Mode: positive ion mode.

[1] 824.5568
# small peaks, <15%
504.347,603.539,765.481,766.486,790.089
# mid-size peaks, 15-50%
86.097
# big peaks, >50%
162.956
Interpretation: Lipid PC 36:2 (C44H84NO8P, [M+K]+); chains and positions are not fixed. This ion alone may not settle the call. Retention time: 2101 s. CE 30.
Annotated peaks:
m/z 86.097 C5H12N+
m/z 162.956 C2H5KO4P+

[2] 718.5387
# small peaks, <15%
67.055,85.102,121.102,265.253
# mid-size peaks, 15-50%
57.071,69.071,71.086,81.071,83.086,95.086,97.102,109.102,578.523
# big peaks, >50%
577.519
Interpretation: [M+H]+ of PE 34:1, C39H76NO8P (rule-based lipid annotation). Retention time: 2110 s. CE 30.
Annotated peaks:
m/z 57.071 C4H9+
m/z 67.055 C5H7+
m/z 69.071 C5H9+
m/z 71.086 C5H11+
m/z 81.071 C6H9+
m/z 83.086 C6H11+
m/z 85.102 C6H13+
m/z 95.086 C7H11+
m/z 97.102 C7H13+
m/z 109.102 C8H13+
m/z 121.102 C9H13+
m/z 265.253 C18H33O+
m/z 577.519 C37H69O4+

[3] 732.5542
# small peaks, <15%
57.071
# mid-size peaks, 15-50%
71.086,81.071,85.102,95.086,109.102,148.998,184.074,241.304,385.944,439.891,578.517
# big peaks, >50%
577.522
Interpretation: Ion formula C40H79NO8P+; adduct and structure open. Likely class: Glycerophospholipids. Retention time: 2110 s. CE 30.
Annotated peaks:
m/z 57.071 C4H9+
m/z 71.086 C5H11+
m/z 81.071 C6H9+
m/z 85.102 C6H13+
m/z 95.086 C7H11+
m/z 109.102 C8H13+
m/z 184.074 C5H15NO4P+
m/z 577.522 C37H69O4+
m/z 578.517 C36H68NO4+

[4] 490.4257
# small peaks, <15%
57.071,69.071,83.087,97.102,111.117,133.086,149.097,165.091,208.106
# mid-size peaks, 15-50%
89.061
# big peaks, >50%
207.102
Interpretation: C31H52O3, [M+NH4]+: alpha-TOCHOPHERYL ACETATE or an isomer (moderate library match). C(CCC(C)CCCC(C)C)C(C)CCCC1(C)CCc2c(C)c(OC(C)=O)c(C)c(C)c2O1 The spectrum does not place double bonds or branches. Belongs to Lipids and lipid-like molecules > Prenol lipids. Retention time: 2111 s. CE 30.
Annotated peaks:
m/z 57.071 C4H9+
m/z 69.071 C5H9+
m/z 97.102 C7H13+
m/z 111.117 C8H15+
m/z 149.097 C10H13O+
m/z 165.091 C10H13O2+
m/z 207.102 C12H15O3+

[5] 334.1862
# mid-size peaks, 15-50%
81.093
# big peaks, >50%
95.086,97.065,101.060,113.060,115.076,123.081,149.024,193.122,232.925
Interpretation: The ion is best explained as C15H28NO7+. Retention time: 2115 s. CE 30.
Annotated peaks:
m/z 95.086 C7H11+
m/z 97.065 C6H9O+
m/z 101.060 C5H9O2+
m/z 113.060 C6H9O2+
m/z 115.076 C6H11O2+
m/z 123.081 C8H11O+
m/z 149.024 C8H5O3+
m/z 193.122 C12H17O2+

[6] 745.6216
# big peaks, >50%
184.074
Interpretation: Level 3: SM 37:1;O2 | C42H85N2O6P | [M+H]+. Only the total of carbons and double bonds is known. Retention time: 2116 s. CE 30.
Annotated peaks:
m/z 184.074 C5H15NO4P+

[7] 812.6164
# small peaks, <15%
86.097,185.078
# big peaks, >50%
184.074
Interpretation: Likely formula C46H86NO8P ([M+H]+, ion C46H87NO8P+). Likely class: Glycerophospholipids. Retention time: 2119 s. CE 30.
Annotated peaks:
m/z 86.097 C5H12N+
m/z 184.074 C5H15NO4P+

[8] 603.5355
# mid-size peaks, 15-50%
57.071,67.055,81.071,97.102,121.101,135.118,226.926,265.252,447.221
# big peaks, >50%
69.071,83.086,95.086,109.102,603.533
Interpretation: Likely formula C39H72O5 ([M+H-H2O]+, ion C39H71O4+). Likely class: Glycerolipids. Retention time: 2132 s. CE 30.
Annotated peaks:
m/z 57.071 C4H9+
m/z 67.055 C5H7+
m/z 69.071 C5H9+
m/z 81.071 C6H9+
m/z 83.086 C6H11+
m/z 95.086 C7H11+
m/z 97.102 C7H13+
m/z 109.102 C8H13+
m/z 121.101 C9H13+
m/z 135.118 C10H15+
m/z 603.533 C39H71O4+ (precursor)

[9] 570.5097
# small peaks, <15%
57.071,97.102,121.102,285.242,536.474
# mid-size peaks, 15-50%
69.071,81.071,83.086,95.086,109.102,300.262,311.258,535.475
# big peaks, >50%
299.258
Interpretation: Level 3: DG 15:0_16:1 | C34H64O5 | [M+NH4]+. Chain lengths come from the fragments; sn-positions and double-bond positions are open. Retention time: 2136 s. CE 30.
Annotated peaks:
m/z 57.071 C4H9+
m/z 69.071 C5H9+
m/z 81.071 C6H9+
m/z 83.086 C6H11+
m/z 95.086 C7H11+
m/z 97.102 C7H13+
m/z 109.102 C8H13+
m/z 121.102 C9H13+
m/z 299.258 C18H35O3+
m/z 535.475 C34H63O4+ (H2O + NH3 lost)

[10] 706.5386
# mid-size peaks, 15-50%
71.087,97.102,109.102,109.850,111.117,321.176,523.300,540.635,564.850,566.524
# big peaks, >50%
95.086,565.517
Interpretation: phosphatidylethanolamine; PE 33:0; C38H76NO8P; [M+H]+. Only the total of carbons and double bonds is known. Retention time: 2138 s. CE 30.
Annotated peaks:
m/z 71.087 C5H11+
m/z 95.086 C7H11+
m/z 97.102 C7H13+
m/z 109.102 C8H13+
m/z 111.117 C8H15+

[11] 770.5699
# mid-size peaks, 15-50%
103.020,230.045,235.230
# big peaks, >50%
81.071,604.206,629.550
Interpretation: [M+H]+ of PE 38:3, C43H80NO8P (rule-based lipid annotation). Retention time: 2163 s. CE 30.
Annotated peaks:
m/z 81.071 C6H9+
m/z 230.045 C12H8NO4+

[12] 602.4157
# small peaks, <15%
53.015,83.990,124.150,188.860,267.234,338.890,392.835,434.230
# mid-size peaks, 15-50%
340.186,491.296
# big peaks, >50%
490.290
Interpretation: Not annotated. Retention time: 2163 s. CE 30.

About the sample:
Species named by the depositors: Reticulitermes speratus
Acquired on: Q Exactive
Sample: tissue: King food; isolate: KF_MT552; organism: Reticulitermes speratus
